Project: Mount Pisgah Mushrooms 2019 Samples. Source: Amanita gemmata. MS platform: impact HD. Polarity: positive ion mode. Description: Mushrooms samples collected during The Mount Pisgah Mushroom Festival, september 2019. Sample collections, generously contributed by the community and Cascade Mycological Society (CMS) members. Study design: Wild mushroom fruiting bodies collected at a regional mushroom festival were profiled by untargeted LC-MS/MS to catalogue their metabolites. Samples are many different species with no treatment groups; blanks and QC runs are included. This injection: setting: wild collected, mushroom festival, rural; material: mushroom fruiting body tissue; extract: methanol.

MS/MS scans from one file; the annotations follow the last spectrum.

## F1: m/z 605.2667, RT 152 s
128.0081 9
162.0322 42
174.0341 8
174.0913 20 C11H12NO+
180.0452 9
192.0458 100 C10H7FNO2+
193.0497 10
195.0574 7
200.1095 13
207.0573 10
210.0578 15
215.1225 9 C15H16F+
225.0703 8
228.0710 11
236.0388 12
360.1666 24
521.2199 19
551.2330 22 C30H28FN8O2+ (3 H2O lost)
## F2: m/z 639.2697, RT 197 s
239.0433 27 C11H6F3N2O+
240.0467 3
257.0552 45 C13H9N2O4+
258.0583 5
275.0669 51
276.0705 6
439.1583 100
440.1621 23
441.1636 4
## F3: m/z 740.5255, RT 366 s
81.0377 3
109.0730 3
123.0901 5
184.0525 18
263.2226 9 C14H31O4+
306.2675 6
337.2624 6
599.5023 100 C39H67O4+
600.5061 45
601.5106 11
603.5366 6 C39H71O4+
740.5302 34 C41H75NO8P+ (precursor)
## F4: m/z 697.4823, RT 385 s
95.0555 11
109.0721 6
123.0913 6
137.1075 6
154.9881 8
194.0827 7
245.2104 6 C14H29O3+
262.2401 6
263.2227 22 C14H31O4+
337.2634 17
340.2757 6
364.2761 8
432.3266 8
575.5039 7 C37H67O4+
599.5031 100 C39H67O4+ (H3PO4 lost)
600.5056 45
601.5149 13
694.5633 7
## F5: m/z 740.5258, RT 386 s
81.0385 4
109.0731 5
123.0899 5
184.0529 24
263.2237 11 C17H29NO+•
306.2689 6
308.2859 4
337.2654 9
461.2030 9
467.3659 5 C28H52O3P+
597.4872 25
598.4903 13
599.5021 100 C39H67O4+
600.5065 50
601.5108 12
603.5339 17 C39H71O4+
737.6136 11
738.6205 6
## F6: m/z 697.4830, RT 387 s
95.0561 8
109.0739 5
123.0905 6
154.9878 7
194.0814 7
245.2119 11 C14H29O3+
263.2234 17
337.2626 21
338.2637 6
340.2747 5
364.2784 6
432.3241 6
575.5023 6 C37H67O4+
599.5028 100 C39H67O4+ (H3PO4 lost)
600.5052 52
601.5143 11
694.5629 6
695.5073 6
## F7: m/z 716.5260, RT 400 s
120.9390 7
121.0754 6
135.0923 6
137.1071 5
237.2041 5
263.2215 5 C14H31O4+
265.2387 7
280.2503 4
573.4833 13
575.5028 100 C37H67O4+
576.5048 46
577.5158 25
578.5176 5
599.5047 32
600.5062 9
601.5097 4
621.4854 26 C34H70O7P+ (C5H5NO lost)
622.4874 8
## F8: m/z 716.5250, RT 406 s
95.0552 4
123.0902 3
239.2217 4
263.2227 5 C14H31O4+
306.2680 4
337.2637 3
575.5020 100 C37H67O4+
576.5057 47
577.5098 12
713.5311 3
## F9: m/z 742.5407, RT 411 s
120.9393 5
121.0747 3
163.9863 11
263.2231 5 C14H31O4+
265.2376 5
306.2674 3
337.2630 5
339.2801 4
576.5035 7
598.4866 10
599.4987 9
600.5063 4
601.5178 100 C39H69O4+
602.5212 47
603.5297 20
604.5362 7
696.4653 6
739.5100 8
## F10: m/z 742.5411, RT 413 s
95.0550 4
109.0730 3
163.9862 9
263.2237 5
265.2373 5
306.2656 4
337.2632 5
339.2792 3
576.5050 4
598.4882 6
599.4991 6
601.5186 100 C39H69O4+
602.5213 48
603.5271 18
604.5316 4
738.5446 6
739.5410 23
740.5524 5
## F11: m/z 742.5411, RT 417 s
95.0560 3
135.0934 3
163.9858 6
263.2223 4
265.2369 5
306.2675 4
308.2832 3
339.2811 3
598.4871 4
599.4985 4
601.5186 100 C39H69O4+
602.5223 48
603.5284 16
604.5363 3
739.5325 4
## F12: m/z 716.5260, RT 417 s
239.2210 5
258.2283 9
259.2279 10 C15H31O3+
262.2388 34 C14H32NO3+
263.2398 6
276.2551 58
277.2582 13
294.2672 6
354.2899 6
516.4744 21
517.4780 9
518.4886 6
534.4854 12 C34H64NO3+
535.4893 5
575.5021 100 C37H67O4+
576.5055 45
577.5094 9
696.5441 6
## F13: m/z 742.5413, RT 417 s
95.0556 4
163.9863 5
263.2231 4
265.2386 5
306.2679 3
337.2636 3
598.4902 3
599.4996 5
601.5186 100 C39H69O4+
602.5225 46
603.5299 16
604.5338 3
739.5234 4
## F14: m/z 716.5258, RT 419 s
95.0551 4
109.0735 4
239.2208 6
258.2279 5
259.2278 4
262.2384 34 C14H32NO3+
263.2384 7
276.2549 23 C15H34NO3+
277.2596 6
306.2675 5
354.2909 3
516.4745 12
517.4787 5
534.4868 8 C34H64NO3+
575.5019 100 C37H67O4+
576.5056 44
577.5097 9
696.5424 3
## F15: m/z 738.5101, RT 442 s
95.0548 6
163.9866 15
236.1325 6
263.2211 8 C14H31O4+
306.2672 7
474.3729 20 C26H53NO4P+
498.3784 13
597.4865 100
598.4899 45
599.5015 14 C39H67O4+
600.5052 6
601.5170 28 C39H69O4+
602.5216 9
647.4288 7
678.6035 10
736.5489 9
736.6124 65
738.5090 11 C41H73NO8P+ (precursor)
## F16: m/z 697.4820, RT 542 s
95.0557 8
109.0723 10
120.9391 13
121.0751 7
137.1086 8
154.9861 7
263.2230 27 C14H31O4+
337.2642 23
575.5027 35 C37H67O4+
576.5018 18
596.4642 7
597.4835 48
598.4898 18
599.5035 100 C39H67O4+ (H3PO4 lost)
600.5059 42
601.5016 9
629.5192 10
695.4635 23
## F17: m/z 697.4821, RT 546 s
81.0371 7
95.0546 11
109.0708 6
120.9406 6
121.0742 7
123.0913 10
245.2105 6 C14H29O3+
263.2219 22 C14H31O4+
264.2265 6
337.2622 19
575.5036 20 C37H67O4+
576.5089 9
597.4840 20
598.4780 7
599.5026 100 C39H67O4+ (H3PO4 lost)
600.5057 48
601.5076 11
695.4612 9
## F18: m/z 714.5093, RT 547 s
81.0377 5
95.0549 6
120.9396 17
121.0742 5
123.0915 5
263.2233 16 C17H29NO+•
337.2657 6
439.2181 5
457.2266 6
461.2007 6
573.4861 40 C37H65O4+
574.4866 19
575.5006 12 C37H67O4+
599.5019 96
600.5095 20 C35H71NO4P+
601.5108 5
621.4852 100 C34H70O7P+ (C5H3NO lost)
622.4891 7
## F19: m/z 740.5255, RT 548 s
81.0381 3
95.0554 3
142.9238 3
263.2226 9 C14H31O4+
306.2670 5
337.2635 6
461.1990 20
462.2028 4
599.5023 100 C39H67O4+
600.5060 47
601.5093 11
737.6172 3
## F20: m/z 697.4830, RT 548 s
93.0405 4
95.0556 7
135.0921 4
137.1064 5
147.0924 4
154.9868 5
161.1098 7
245.2100 6 C14H29O3+
263.2206 18 C14H31O4+
337.2633 13
575.5021 13 C37H67O4+
576.5074 4
597.4830 14
598.4924 5
599.5018 100 C39H67O4+ (H3PO4 lost)
600.5049 46
601.5128 10
695.4615 10
## F21: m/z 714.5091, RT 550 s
95.0557 8
109.0720 4
120.9389 9
121.0742 6
123.0902 7
137.1078 5
237.2047 8
263.2222 12 C14H31O4+
306.2654 6 C16H36NO4+
337.2638 9
439.2169 4
573.4870 100 C37H65O4+
574.4915 48
575.5021 27 C37H67O4+
576.5013 7 C36H66NO4+
599.5033 46
600.5082 11
621.4852 67 C34H70O7P+ (C5H3NO lost)
## F22: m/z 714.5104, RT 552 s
95.0548 10
109.0731 12
120.9401 14
123.0917 9
135.0921 7
137.1074 6
237.2066 8
263.2234 14 C17H29NO+•
306.2668 6
337.2637 6
573.4862 100 C37H65O4+
574.4889 59
575.5022 45 C37H67O4+
576.5051 16
599.5022 66
600.5113 17 C35H71NO4P+
621.4865 71 C34H70O7P+ (C5H3NO lost)
622.4916 9
## F23: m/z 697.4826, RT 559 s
95.0561 10
107.0565 6
109.0731 7
123.0919 4
135.0905 5
137.1083 6
151.1241 4
154.9887 6 C6H4O3P+
163.1246 5
245.2119 8 C14H29O3+
263.2228 17 C14H31O4+
264.2199 4
319.2536 4
337.2614 22
338.2696 5
599.5031 100 C39H67O4+ (H3PO4 lost)
600.5088 46
601.5112 13

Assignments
F1 (605.2667): Formula C30H33FN8O5 ([M+H]+), rings plus double bonds: 18. No structure assigned.
F2 (639.2697): Formula C35H37F3N2O6 ([M+H]+), rings plus double bonds: 17. No structure assigned.
F3 (740.5255): phosphatidylethanolamine; PE 36:4; C41H74NO8P; [M+H]+.
F4 (697.4823): Ion C39H70O8P+, likely [M+H]+ of C39H69O8P; structure open. Class: Glycerophospholipids.
F5 (740.5258): Level 3: PE 36:4 | C41H74NO8P | [M+H]+.
F6 (697.4830): Ion C39H70O8P+, likely [M+H]+ of C39H69O8P; structure open.
F7 (716.5260): [M+H]+ of PE 34:2, C39H74NO8P (rule-based lipid annotation).
F8 (716.5250): [M+H]+ of PE 34:2, C39H74NO8P (rule-based lipid annotation).
F9 (742.5407): Lipid: PE 36:3 (C41H76NO8P, [M+H]+). Only the total of carbons and double bonds is known.
F10 (742.5411): Level 3: PE 36:3 | C41H76NO8P | [M+H]+.
F11 (742.5411): phosphatidylethanolamine; PE 36:3; C41H76NO8P; [M+H]+.
F12 (716.5260): phosphatidylethanolamine; PE 34:2; C39H74NO8P; [M+H]+.
F13 (742.5413): Fragments are those of a phosphatidylethanolamine. Mass fits PE 36:3, C41H76NO8P, as [M+H]+.
F14 (716.5258): PE 34:2, C39H74NO8P, [M+H]+; phosphatidylethanolamine by its class-specific fragments. Only the total of carbons and double bonds is known.
F15 (738.5101): PE 36:5, C41H72NO8P, [M+H]+; phosphatidylethanolamine by its class-specific fragments.
F16 (697.4820): Ion C39H70O8P+, likely [M+H]+ of C39H69O8P; structure open. Class: Glycerophospholipids.
F17 (697.4821): Ion C39H70O8P+, likely [M+H]+ of C39H69O8P; structure open. Class: Glycerophospholipids.
F18 (714.5093): Level 3: PE 34:3 | C39H72NO8P | [M+H]+.
F19 (740.5255): phosphatidylethanolamine; PE 36:4; C41H74NO8P; [M+H]+.
F20 (697.4830): Ion C39H70O8P+, likely [M+H]+ of C39H69O8P; structure open. Class: Glycerophospholipids.
F21 (714.5091): phosphatidylethanolamine; PE 34:3; C39H72NO8P; [M+H]+.
F22 (714.5104): PE 34:3, C39H72NO8P, [M+H]+; phosphatidylethanolamine by its class-specific fragments.
F23 (697.4826): Ion C39H70O8P+, likely [M+H]+ of C39H69O8P; structure open.
